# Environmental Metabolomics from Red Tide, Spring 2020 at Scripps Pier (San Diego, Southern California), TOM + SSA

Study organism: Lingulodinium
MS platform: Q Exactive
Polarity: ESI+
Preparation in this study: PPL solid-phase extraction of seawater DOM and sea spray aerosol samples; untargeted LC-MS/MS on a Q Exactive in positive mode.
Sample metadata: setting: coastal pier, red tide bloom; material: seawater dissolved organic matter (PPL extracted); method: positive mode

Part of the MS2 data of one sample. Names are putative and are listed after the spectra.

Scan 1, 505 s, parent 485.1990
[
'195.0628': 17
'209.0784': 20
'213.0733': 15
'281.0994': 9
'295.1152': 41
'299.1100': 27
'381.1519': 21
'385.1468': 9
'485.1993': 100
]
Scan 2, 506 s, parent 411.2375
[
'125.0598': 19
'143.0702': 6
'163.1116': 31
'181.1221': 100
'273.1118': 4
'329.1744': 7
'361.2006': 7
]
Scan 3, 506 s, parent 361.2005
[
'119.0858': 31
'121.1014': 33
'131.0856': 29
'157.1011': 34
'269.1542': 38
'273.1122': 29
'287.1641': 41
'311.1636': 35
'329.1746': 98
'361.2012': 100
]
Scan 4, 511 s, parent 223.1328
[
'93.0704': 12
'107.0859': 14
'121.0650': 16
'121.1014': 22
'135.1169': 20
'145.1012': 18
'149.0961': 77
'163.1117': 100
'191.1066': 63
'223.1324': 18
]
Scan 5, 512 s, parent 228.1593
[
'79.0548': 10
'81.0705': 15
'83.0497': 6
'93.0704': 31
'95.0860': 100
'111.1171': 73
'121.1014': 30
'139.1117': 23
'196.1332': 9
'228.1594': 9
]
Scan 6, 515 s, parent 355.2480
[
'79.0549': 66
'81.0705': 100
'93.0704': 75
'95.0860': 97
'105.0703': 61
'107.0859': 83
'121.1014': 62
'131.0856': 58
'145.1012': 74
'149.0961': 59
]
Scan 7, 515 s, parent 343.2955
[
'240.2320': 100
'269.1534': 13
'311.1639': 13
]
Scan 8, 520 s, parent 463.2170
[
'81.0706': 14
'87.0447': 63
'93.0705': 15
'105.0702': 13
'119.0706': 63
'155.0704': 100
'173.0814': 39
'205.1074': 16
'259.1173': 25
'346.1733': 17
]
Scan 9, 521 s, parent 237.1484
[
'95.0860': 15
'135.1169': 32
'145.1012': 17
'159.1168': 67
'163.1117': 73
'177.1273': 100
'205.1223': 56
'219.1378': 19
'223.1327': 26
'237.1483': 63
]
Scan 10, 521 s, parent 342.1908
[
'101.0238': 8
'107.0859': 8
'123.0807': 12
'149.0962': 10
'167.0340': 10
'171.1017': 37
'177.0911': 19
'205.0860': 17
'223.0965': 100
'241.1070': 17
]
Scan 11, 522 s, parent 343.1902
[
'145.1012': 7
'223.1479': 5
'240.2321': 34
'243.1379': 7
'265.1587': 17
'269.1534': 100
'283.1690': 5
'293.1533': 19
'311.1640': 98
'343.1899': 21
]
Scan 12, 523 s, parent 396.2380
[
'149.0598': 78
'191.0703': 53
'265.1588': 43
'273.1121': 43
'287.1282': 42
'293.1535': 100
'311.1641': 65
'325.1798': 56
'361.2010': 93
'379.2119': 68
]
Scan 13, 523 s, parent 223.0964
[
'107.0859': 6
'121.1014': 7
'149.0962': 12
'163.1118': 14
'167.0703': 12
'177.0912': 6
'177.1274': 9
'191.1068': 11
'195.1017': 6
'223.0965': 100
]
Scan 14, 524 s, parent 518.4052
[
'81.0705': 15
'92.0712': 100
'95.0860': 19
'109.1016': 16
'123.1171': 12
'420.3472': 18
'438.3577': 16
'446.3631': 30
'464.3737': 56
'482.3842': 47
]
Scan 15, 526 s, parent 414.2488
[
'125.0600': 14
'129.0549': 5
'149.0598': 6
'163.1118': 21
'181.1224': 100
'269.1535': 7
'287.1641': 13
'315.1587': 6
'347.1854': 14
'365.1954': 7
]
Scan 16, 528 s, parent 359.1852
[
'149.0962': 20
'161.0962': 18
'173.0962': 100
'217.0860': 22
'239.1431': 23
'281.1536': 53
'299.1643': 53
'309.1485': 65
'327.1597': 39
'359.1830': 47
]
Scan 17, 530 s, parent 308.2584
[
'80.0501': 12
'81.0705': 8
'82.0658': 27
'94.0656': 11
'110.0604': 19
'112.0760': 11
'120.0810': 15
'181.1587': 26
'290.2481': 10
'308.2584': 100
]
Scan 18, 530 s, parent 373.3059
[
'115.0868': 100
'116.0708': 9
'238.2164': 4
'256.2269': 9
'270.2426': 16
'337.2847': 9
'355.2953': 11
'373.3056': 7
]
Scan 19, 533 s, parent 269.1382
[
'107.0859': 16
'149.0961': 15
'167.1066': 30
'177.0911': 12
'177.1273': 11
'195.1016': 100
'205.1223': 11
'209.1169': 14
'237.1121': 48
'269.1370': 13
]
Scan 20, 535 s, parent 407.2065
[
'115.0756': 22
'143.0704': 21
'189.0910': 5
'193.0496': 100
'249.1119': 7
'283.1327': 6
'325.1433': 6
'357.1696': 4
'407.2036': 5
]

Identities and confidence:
1 (485.1990): C21H34NaO11+; most likely C21H34O11 as [M+Na]+. No structure assigned. Estimated probability 1.00.
Peak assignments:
- 195.0628: C8H12NaO4+
- 209.0784: C9H14NaO4+
- 213.0733: C8H14NaO5+
- 281.0994: C12H18NaO6+
- 295.1152: C13H20NaO6+
- 299.1100: C12H20NaO7+
- 381.1519: C17H26NaO8+
- 385.1468: C16H26NaO9+
- 485.1993: precursor
Structure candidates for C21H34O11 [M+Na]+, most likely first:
- COC(=O)CC(C)OC(=O)CC(C)OC(=O)CC(C)OC(=O)CC(C)OC(=O)CC(C)O (in silico) (0.23)
- not listed (0.77)
2 (411.2375): C22H35O7+; most likely C22H34O7 as [M+H]+. No structure assigned. Estimated probability 0.91.
Peak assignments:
- 125.0598: C7H9O2+
- 143.0702: C7H11O3+
- 163.1116: C11H15O+
- 181.1221: C11H17O2+
- 329.1744: C20H25O4+ loss of C2H10O3
- 361.2006: C21H29O5+ loss of CH6O2
3 (361.2005): The ion is C21H29O5+.
Peak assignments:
- 119.0858: C9H11+
- 121.1014: C9H13+
- 131.0856: C10H11+
- 157.1011: C12H13+
- 269.1542: C18H21O2+ loss of C3H8O3
- 273.1122: C16H17O4+ loss of C5H12O
- 287.1641: C18H23O3+ loss of C3H6O2
- 311.1636: C20H23O3+ loss of CH6O2
- 329.1746: C20H25O4+ loss of CH4O
- 361.2012: precursor
4 (223.1328): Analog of Methyl jasmonate (CCC=CCC1C(=O)CCC1CC(=O)OC); mass difference -2.0157, -H2. So [M+H]+ of C13H18O3. Probably two fewer hydrogens (one more ring or double bond); the site is not known. The scaffold is a hypothesis.
Peak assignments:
- 93.0704: C7H9+
- 107.0859: C8H11+
- 121.0650: C8H9O+
- 121.1014: C9H13+
- 145.1012: C11H13+ loss of C2H6O3
- 149.0961: C10H13O+ loss of C3H6O2
- 163.1117: C11H15O+ loss of C2H4O2
- 191.1066: C12H15O2+ loss of CH4O
- 223.1324: precursor
5 (228.1593): The ion is C12H22NO3+. Class: Carboxylic acids and derivatives.
Peak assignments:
- 79.0548: C6H7+
- 81.0705: C6H9+
- 83.0497: C5H7O+
- 93.0704: C7H9+
- 95.0860: C7H11+
- 111.1171: C8H15+
- 121.1014: C9H13+
- 139.1117: C9H15O+ loss of C3H7NO2
- 196.1332: C11H18NO2+ loss of CH4O
- 228.1594: precursor
6 (355.2480): C20H35O5+; most likely C20H34O5 as [M+H]+. No structure assigned.
Peak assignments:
- 79.0549: C6H7+
- 81.0705: C6H9+
- 93.0704: C7H9+
- 95.0860: C7H11+
- 105.0703: C8H9+
- 107.0859: C8H11+
- 121.1014: C9H13+
- 131.0856: C10H11+
- 145.1012: C11H13+
- 149.0961: C10H13O+
7 (343.2955): The ion is C19H39N2O3+. Estimated probability 1.00.
Peak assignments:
- 240.2320: C15H30NO+
8 (463.2170): C21H35O11+; most likely C21H34O11 as [M+H]+. No structure assigned. Estimated probability 0.91.
Peak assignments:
- 81.0706: C6H9+
- 87.0447: C4H7O2+
- 93.0705: C7H9+
- 105.0702: C8H9+
- 119.0706: C5H11O3+
- 155.0704: C8H11O3+
- 173.0814: C8H13O4+
- 205.1074: C9H17O5+
- 259.1173: C12H19O6+
9 (237.1484): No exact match. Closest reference: Methyl jasmonate, CCC=CCC1C(=O)CCC1CC(=O)OC ([M+H]+ 225.1485), shifted by +12.0000 (+C). So [M+H]+ of C14H20O3. The scaffold is a hypothesis.
Peak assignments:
- 95.0860: C7H11+
- 135.1169: C10H15+
- 145.1012: C11H13+ loss of C3H8O3
- 159.1168: C12H15+ loss of C2H6O3
- 163.1117: C11H15O+ loss of C3H6O2
- 177.1273: C12H17O+ loss of C2H4O2
- 205.1223: C13H17O2+ loss of CH4O
- 219.1378: C14H19O2+ loss of H2O
- 237.1483: precursor
10 (342.1908): C17H28NO6+; most likely C17H24O6 as [M+NH4]+. No structure assigned.
Peak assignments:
- 101.0238: C4H5O3+
- 107.0859: C8H11+
- 123.0807: C8H11O+
- 149.0962: C10H13O+
- 167.0340: C8H7O4+
- 171.1017: C9H15O3+
- 177.0911: C11H13O2+
- 223.0965: C12H15O4+
- 241.1070: C12H17O5+
11 (343.1902): The ion is C21H27O4+. Estimated probability 1.00.
Peak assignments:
- 145.1012: C11H13+
- 223.1479: C17H19+
- 243.1379: C16H19O2+
- 265.1587: C19H21O+ loss of C2H6O3
- 269.1534: C18H21O2+ loss of C3H6O2
- 283.1690: C19H23O2+ loss of C2H4O2
- 293.1533: C20H21O2+ loss of CH6O2
- 311.1640: C20H23O3+ loss of CH4O
- 343.1899: precursor
12 (396.2380): C21H34NO6+; most likely C21H30O6 as [M+NH4]+. No structure assigned. Estimated probability 0.99.
Peak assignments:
- 149.0598: C9H9O2+
- 191.0703: C11H11O3+
- 265.1588: C19H21O+
- 293.1535: C20H21O2+
- 311.1641: C20H23O3+ loss of CH11NO3
- 325.1798: C21H25O3+ loss of H9NO3
- 361.2010: C21H29O5+ loss of H2O + NH3
- 379.2119: C21H31O6+ loss of NH3
13 (223.0964): The ion is C12H15O4+. May be an in-source fragment of 10.
Peak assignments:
- 107.0859: C8H11+
- 121.1014: C9H13+
- 149.0962: C10H13O+ loss of C2H2O3
- 167.0703: C9H11O3+ loss of C3H4O
- 177.0912: C11H13O2+ loss of CH2O2
- 195.1017: C11H15O3+ loss of CO
- 223.0965: precursor
14 (518.4052): C28H56NO7+; most likely C28H55NO7 as [M+H]+. No structure assigned.
Peak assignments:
- 81.0705: C6H9+
- 92.0712: C3H10NO2+
- 95.0860: C7H11+
- 109.1016: C8H13+
- 123.1171: C9H15+
- 420.3472: C26H46NO3+ loss of C2H10O4
- 438.3577: C26H48NO4+ loss of C2H8O3
- 446.3631: C28H48NO3+ loss of H8O4
- 464.3737: C28H50NO4+ loss of 3 H2O
- 482.3842: C28H52NO5+ loss of 2 H2O
15 (414.2488): C21H36NO7+; most likely C21H32O7 as [M+NH4]+. No structure assigned.
Peak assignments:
- 125.0600: C7H9O2+
- 129.0549: C6H9O3+
- 149.0598: C9H9O2+
- 163.1118: C11H15O+
- 181.1224: C11H17O2+
- 269.1535: C18H21O2+
- 287.1641: C18H23O3+
- 315.1587: C19H23O4+ loss of C2H13NO3
- 347.1854: C20H27O5+ loss of CH9NO2
- 365.1954: C20H29O6+ loss of CH7NO
16 (359.1852): The ion is C21H27O5+.
Peak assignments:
- 149.0962: C10H13O+
- 161.0962: C11H13O+
- 173.0962: C12H13O+
- 217.0860: C13H13O3+
- 239.1431: C17H19O+
- 281.1536: C19H21O2+ loss of C2H6O3
- 299.1643: C19H23O3+ loss of C2H4O2
- 309.1485: C20H21O3+ loss of CH6O2
- 327.1597: C20H23O4+ loss of CH4O
- 359.1830: precursor
17 (308.2584): The ion is C19H34NO2+. Estimated probability 0.96.
Peak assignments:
- 80.0501: C5H6N+
- 81.0705: C6H9+
- 82.0658: C5H8N+
- 94.0656: C6H8N+
- 110.0604: C6H8NO+
- 112.0760: C6H10NO+
- 181.1587: C12H21O+
- 290.2481: C19H32NO+ loss of H2O
- 308.2584: precursor
18 (373.3059): C20H41N2O4+; most likely C20H40N2O4 as [M+H]+. No structure assigned. Estimated probability 0.97.
Peak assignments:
- 115.0868: C5H11N2O+
- 116.0708: C5H10NO2+
- 238.2164: C15H28NO+
- 256.2269: C15H30NO2+
- 270.2426: C16H32NO2+
- 337.2847: C20H37N2O2+ loss of 2 H2O
- 355.2953: C20H39N2O3+ loss of H2O
- 373.3056: precursor
19 (269.1382): The ion is C14H21O5+. Estimated probability 1.00.
Peak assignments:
- 107.0859: C8H11+
- 149.0961: C10H13O+
- 167.1066: C10H15O2+
- 177.0911: C11H13O2+ loss of C3H8O3
- 177.1273: C12H17O+ loss of C2H4O4
- 195.1016: C11H15O3+ loss of C3H6O2
- 205.1223: C13H17O2+ loss of CH2O2 + H2O
- 209.1169: C12H17O3+ loss of C2H4O2
- 237.1121: C13H17O4+ loss of CH4O
- 269.1370: precursor
20 (407.2065): C22H31O7+; most likely C22H30O7 as [M+H]+. No structure assigned.
Peak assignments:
- 115.0756: C6H11O2+
- 143.0704: C7H11O3+
- 189.0910: C12H13O2+
- 193.0496: C10H9O4+
- 249.1119: C14H17O4+
- 325.1433: C20H21O4+ loss of C2H10O3
- 357.1696: C21H25O5+ loss of CH6O2
- 407.2036: precursor
